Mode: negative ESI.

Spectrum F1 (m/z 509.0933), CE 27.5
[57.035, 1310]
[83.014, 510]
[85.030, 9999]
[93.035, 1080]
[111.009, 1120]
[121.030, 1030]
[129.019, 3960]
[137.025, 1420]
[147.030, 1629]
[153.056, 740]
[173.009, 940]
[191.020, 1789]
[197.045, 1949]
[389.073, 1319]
Ion C22H21O14-, likely [M-H]- of C22H22O14; structure open. Confidence 1.00.
Fragment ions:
m/z 57.035 C3H5O-
m/z 83.014 C4H3O2-
m/z 85.030 C4H5O2-
m/z 93.035 C6H5O-
m/z 111.009 C5H3O3-
m/z 121.030 C7H5O2-
m/z 129.019 C5H5O4-
m/z 137.025 C7H5O3-
m/z 147.030 C5H7O5-
m/z 153.056 C8H9O3-
m/z 173.009 C6H5O6-
m/z 191.020 C6H7O7-
m/z 197.045 C9H9O5-
m/z 389.073 C15H17O12- (C7H4O2 lost)

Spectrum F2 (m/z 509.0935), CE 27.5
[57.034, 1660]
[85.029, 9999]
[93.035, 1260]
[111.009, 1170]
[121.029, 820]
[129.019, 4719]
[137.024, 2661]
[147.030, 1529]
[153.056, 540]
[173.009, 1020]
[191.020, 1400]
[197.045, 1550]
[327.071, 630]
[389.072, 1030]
Ion C22H21O14-, likely [M-H]- of C22H22O14; structure open. Confidence 1.00.
Fragment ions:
m/z 57.034 C3H5O-
m/z 85.029 C4H5O2-
m/z 93.035 C6H5O-
m/z 111.009 C5H3O3-
m/z 121.029 C7H5O2-
m/z 129.019 C5H5O4-
m/z 137.024 C7H5O3-
m/z 147.030 C5H7O5-
m/z 153.056 C8H9O3-
m/z 173.009 C6H5O6-
m/z 191.020 C6H7O7-
m/z 197.045 C9H9O5-

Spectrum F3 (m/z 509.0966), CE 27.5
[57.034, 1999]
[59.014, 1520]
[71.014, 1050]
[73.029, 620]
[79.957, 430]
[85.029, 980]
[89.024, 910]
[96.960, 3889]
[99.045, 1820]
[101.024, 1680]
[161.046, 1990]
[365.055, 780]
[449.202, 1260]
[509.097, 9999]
Ion C19H25O14S-, likely [M-H]- of C19H26O14S; structure open. Confidence 0.98.
Fragment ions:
m/z 57.034 C3H5O-
m/z 59.014 C2H3O2-
m/z 71.014 C3H3O2-
m/z 73.029 C3H5O2-
m/z 85.029 C4H5O2-
m/z 89.024 C3H5O3-
m/z 96.960 HO4S-
m/z 99.045 C5H7O2-
m/z 101.024 C4H5O3-
m/z 161.046 C6H9O5-
m/z 365.055 C13H17O10S- (C6H8O4 lost)
m/z 509.097 C19H25O14S- precursor

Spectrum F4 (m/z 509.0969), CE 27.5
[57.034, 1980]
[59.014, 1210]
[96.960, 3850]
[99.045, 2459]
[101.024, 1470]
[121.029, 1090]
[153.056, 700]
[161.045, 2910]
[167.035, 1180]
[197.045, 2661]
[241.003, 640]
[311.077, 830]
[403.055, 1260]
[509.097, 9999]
Ion C19H25O14S-, likely [M-H]- of C19H26O14S; structure open. Confidence 0.95.
Fragment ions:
m/z 57.034 C3H5O-
m/z 59.014 C2H3O2-
m/z 96.960 HO4S-
m/z 99.045 C5H7O2-
m/z 101.024 C4H5O3-
m/z 121.029 C7H5O2-
m/z 153.056 C8H9O3-
m/z 161.045 C6H9O5-
m/z 167.035 C8H7O4-
m/z 197.045 C9H9O5-
m/z 241.003 C6H9O8S-
m/z 403.055 C12H19O13S- (C7H6O lost)
m/z 509.097 C19H25O14S- precursor

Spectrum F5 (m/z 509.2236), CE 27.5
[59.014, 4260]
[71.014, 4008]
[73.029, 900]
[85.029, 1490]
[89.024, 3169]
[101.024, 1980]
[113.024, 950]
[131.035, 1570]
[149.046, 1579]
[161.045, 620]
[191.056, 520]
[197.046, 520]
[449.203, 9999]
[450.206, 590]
The ion is C22H37O13-. Confidence 1.00.
Fragment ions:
m/z 59.014 C2H3O2-
m/z 71.014 C3H3O2-
m/z 73.029 C3H5O2-
m/z 85.029 C4H5O2-
m/z 89.024 C3H5O3-
m/z 101.024 C4H5O3-
m/z 113.024 C5H5O3-
m/z 131.035 C5H7O4-
m/z 149.046 C5H9O5-
m/z 161.045 C6H9O5-
m/z 191.056 C7H11O6-
m/z 197.046 C9H9O5-
m/z 449.203 C20H33O11- (C2H4O2 lost)

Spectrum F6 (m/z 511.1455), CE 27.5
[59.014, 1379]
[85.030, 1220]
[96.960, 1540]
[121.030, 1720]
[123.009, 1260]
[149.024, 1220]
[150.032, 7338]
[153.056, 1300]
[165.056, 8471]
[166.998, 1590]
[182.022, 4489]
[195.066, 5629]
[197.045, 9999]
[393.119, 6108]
Best ion formula, uncertain: C23H27O13-. Confidence 0.89.
Fragment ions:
m/z 59.014 C2H3O2-
m/z 85.030 C4H5O2-
m/z 121.030 C7H5O2-
m/z 149.024 C8H5O3-
m/z 150.032 C8H6O3-•
m/z 153.056 C8H9O3-
m/z 165.056 C9H9O3-
m/z 182.022 C8H6O5-•
m/z 195.066 C10H11O4-
m/z 197.045 C9H9O5-
m/z 393.119 C19H21O9- (C4H6O4 lost)

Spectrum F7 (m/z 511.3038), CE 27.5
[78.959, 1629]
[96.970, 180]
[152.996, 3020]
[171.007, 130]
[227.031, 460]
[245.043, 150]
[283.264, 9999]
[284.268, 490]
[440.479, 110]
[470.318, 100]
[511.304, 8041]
LPG 18:0, C24H49O9P, [M-H]-; lysophosphatidylglycerol by its class-specific fragments.
Fragment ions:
m/z 78.959 O3P-
m/z 152.996 C3H6O5P-
m/z 283.264 C18H35O2-
m/z 511.304 C24H48O9P- precursor

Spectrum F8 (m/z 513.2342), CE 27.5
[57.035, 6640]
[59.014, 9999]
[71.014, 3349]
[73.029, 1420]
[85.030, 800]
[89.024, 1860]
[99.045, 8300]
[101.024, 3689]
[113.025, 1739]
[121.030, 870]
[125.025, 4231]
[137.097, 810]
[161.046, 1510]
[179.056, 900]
The ion is C25H37O11-. Confidence 1.00.
Fragment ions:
m/z 57.035 C3H5O-
m/z 59.014 C2H3O2-
m/z 71.014 C3H3O2-
m/z 73.029 C3H5O2-
m/z 85.030 C4H5O2-
m/z 89.024 C3H5O3-
m/z 99.045 C5H7O2-
m/z 101.024 C4H5O3-
m/z 113.025 C5H5O3-
m/z 121.030 C7H5O2-
m/z 125.025 C6H5O3-
m/z 137.097 C9H13O-
m/z 161.046 C6H9O5-
m/z 179.056 C6H11O6-

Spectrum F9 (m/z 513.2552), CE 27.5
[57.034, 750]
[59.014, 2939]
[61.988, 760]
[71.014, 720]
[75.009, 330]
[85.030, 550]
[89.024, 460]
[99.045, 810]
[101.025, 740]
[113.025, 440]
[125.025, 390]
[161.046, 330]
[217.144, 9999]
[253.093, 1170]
Best ion formula, uncertain: C22H41O13-. Confidence 0.86.
Fragment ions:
m/z 57.034 C3H5O-
m/z 59.014 C2H3O2-
m/z 71.014 C3H3O2-
m/z 85.030 C4H5O2-
m/z 89.024 C3H5O3-
m/z 99.045 C5H7O2-
m/z 101.025 C4H5O3-
m/z 113.025 C5H5O3-
m/z 217.144 C11H21O4-
m/z 253.093 C9H17O8-

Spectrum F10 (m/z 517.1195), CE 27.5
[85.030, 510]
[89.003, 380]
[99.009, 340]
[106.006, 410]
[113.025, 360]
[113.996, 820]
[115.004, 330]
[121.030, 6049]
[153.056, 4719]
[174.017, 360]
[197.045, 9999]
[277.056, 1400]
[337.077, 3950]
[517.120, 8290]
Level 4: C21H26O15 | [M-H]-.
Fragment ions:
m/z 85.030 C4H5O2-
m/z 121.030 C7H5O2-
m/z 153.056 C8H9O3-
m/z 197.045 C9H9O5-
m/z 277.056 C10H13O9-
m/z 337.077 C12H17O11- (C9H8O4 lost)
m/z 517.120 C21H25O15- precursor

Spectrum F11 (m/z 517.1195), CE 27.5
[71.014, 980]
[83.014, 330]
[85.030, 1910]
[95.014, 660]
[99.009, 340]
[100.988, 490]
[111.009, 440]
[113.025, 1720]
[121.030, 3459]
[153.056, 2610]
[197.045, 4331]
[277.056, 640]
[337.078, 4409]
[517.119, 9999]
Formula only (level 4): C21H26O15, [M-H]-.
Fragment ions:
m/z 71.014 C3H3O2-
m/z 83.014 C4H3O2-
m/z 85.030 C4H5O2-
m/z 95.014 C5H3O2-
m/z 99.009 C4H3O3-
m/z 100.988 C3HO4-
m/z 111.009 C5H3O3-
m/z 113.025 C5H5O3-
m/z 121.030 C7H5O2-
m/z 153.056 C8H9O3-
m/z 197.045 C9H9O5-
m/z 337.078 C12H17O11- (C9H8O4 lost)
m/z 517.119 C21H25O15- precursor

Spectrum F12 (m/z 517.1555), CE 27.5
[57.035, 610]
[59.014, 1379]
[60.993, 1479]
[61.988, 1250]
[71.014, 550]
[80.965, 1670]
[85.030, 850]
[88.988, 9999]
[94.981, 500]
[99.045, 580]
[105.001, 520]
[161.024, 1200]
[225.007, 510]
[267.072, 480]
The ion is C22H29O14-. Confidence 0.96.
Fragment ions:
m/z 57.035 C3H5O-
m/z 59.014 C2H3O2-
m/z 60.993 CHO3-
m/z 71.014 C3H3O2-
m/z 85.030 C4H5O2-
m/z 88.988 C2HO4-
m/z 99.045 C5H7O2-
m/z 161.024 C9H5O3-
m/z 267.072 C9H15O9-

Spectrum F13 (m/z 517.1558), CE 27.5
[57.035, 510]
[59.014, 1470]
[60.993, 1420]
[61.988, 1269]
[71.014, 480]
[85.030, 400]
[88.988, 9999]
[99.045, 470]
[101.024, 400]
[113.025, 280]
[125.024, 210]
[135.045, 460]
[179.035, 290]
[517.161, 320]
The ion is C22H29O14-. Confidence 0.96.
Fragment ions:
m/z 57.035 C3H5O-
m/z 59.014 C2H3O2-
m/z 60.993 CHO3-
m/z 71.014 C3H3O2-
m/z 85.030 C4H5O2-
m/z 88.988 C2HO4-
m/z 99.045 C5H7O2-
m/z 101.024 C4H5O3-
m/z 135.045 C8H7O2-
m/z 517.161 C22H29O14- precursor

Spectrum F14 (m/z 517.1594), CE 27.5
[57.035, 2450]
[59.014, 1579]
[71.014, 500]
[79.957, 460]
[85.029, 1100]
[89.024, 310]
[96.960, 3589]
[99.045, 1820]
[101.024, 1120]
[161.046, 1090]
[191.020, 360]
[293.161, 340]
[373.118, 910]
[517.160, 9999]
Ion C19H33O14S-, likely [M-H]- of C19H34O14S; structure open. Confidence 0.95.
Fragment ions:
m/z 57.035 C3H5O-
m/z 59.014 C2H3O2-
m/z 71.014 C3H3O2-
m/z 85.029 C4H5O2-
m/z 89.024 C3H5O3-
m/z 96.960 HO4S-
m/z 99.045 C5H7O2-
m/z 101.024 C4H5O3-
m/z 161.046 C6H9O5-
m/z 191.020 C6H7O7-
m/z 293.161 C13H25O7-
m/z 373.118 C13H25O10S- (C6H8O4 lost)
m/z 517.160 C19H33O14S- precursor

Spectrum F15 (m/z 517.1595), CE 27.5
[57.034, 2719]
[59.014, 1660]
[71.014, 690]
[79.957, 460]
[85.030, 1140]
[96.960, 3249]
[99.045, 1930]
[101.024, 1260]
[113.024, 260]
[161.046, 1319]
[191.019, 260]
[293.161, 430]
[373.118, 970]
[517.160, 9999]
Ion C19H33O14S-, likely [M-H]- of C19H34O14S; structure open. Confidence 0.95.
Fragment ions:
m/z 57.034 C3H5O-
m/z 59.014 C2H3O2-
m/z 71.014 C3H3O2-
m/z 85.030 C4H5O2-
m/z 96.960 HO4S-
m/z 99.045 C5H7O2-
m/z 101.024 C4H5O3-
m/z 113.024 C5H5O3-
m/z 161.046 C6H9O5-
m/z 293.161 C13H25O7-
m/z 373.118 C13H25O10S- (C6H8O4 lost)
m/z 517.160 C19H33O14S- precursor

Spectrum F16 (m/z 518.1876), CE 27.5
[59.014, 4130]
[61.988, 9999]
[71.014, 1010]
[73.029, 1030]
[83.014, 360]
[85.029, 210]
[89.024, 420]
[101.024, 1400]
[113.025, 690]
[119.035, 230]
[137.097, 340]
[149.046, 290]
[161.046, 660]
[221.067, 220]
Best ion formula, uncertain: C22H32NO13-. Confidence 0.83.
Fragment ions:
m/z 59.014 C2H3O2-
m/z 71.014 C3H3O2-
m/z 73.029 C3H5O2-
m/z 89.024 C3H5O3-
m/z 101.024 C4H5O3-
m/z 113.025 C5H5O3-
m/z 161.046 C6H9O5-

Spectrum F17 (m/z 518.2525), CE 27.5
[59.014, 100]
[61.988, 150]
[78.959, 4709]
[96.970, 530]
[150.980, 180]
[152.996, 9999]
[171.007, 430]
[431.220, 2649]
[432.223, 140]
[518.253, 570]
Lipid LPS 18:3 (C24H42NO9P, [M-H]-); chains and positions are not fixed. Confidence 0.94.
Fragment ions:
m/z 78.959 O3P-
m/z 96.970 H2O4P-
m/z 152.996 C3H6O5P-
m/z 171.007 C3H8O6P-
m/z 431.220 C21H36O7P- (C3H5NO2 lost)
m/z 518.253 C24H41NO9P- precursor

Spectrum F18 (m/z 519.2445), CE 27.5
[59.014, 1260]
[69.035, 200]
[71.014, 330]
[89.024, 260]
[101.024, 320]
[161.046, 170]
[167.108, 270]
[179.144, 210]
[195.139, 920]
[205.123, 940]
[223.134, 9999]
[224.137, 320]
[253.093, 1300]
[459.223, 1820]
The ion is C24H39O12-. Confidence 0.98.
Fragment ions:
m/z 59.014 C2H3O2-
m/z 195.139 C12H19O2-
m/z 205.123 C13H17O2-
m/z 223.134 C13H19O3-
m/z 253.093 C9H17O8-
m/z 459.223 C22H35O10- (C2H4O2 lost)

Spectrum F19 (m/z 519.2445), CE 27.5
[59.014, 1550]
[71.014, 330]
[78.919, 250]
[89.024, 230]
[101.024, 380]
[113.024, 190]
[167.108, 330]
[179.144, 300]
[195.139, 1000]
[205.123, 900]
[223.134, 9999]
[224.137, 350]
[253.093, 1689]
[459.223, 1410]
The ion is C24H39O12-. Confidence 0.98.
Fragment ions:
m/z 59.014 C2H3O2-
m/z 195.139 C12H19O2-
m/z 205.123 C13H17O2-
m/z 223.134 C13H19O3-
m/z 253.093 C9H17O8-
m/z 459.223 C22H35O10- (C2H4O2 lost)

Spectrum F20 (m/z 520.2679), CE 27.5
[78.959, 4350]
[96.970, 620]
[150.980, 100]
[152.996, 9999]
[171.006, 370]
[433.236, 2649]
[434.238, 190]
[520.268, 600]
Ion C24H43NO9P-, likely [M-H]- of C24H44NO9P; structure open. Likely class: Glycerophospholipids. Confidence 1.00.
Fragment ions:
m/z 78.959 O3P-
m/z 96.970 H2O4P-
m/z 152.996 C3H6O5P-
m/z 433.236 C21H38O7P- (C3H5NO2 lost)
m/z 520.268 C24H43NO9P- precursor

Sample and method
Study organism: Begonia cucullata
MS platform: Q Exactive
Project: Reference metabolome of Begonia cucullata, several tissues, redundant spectra removed
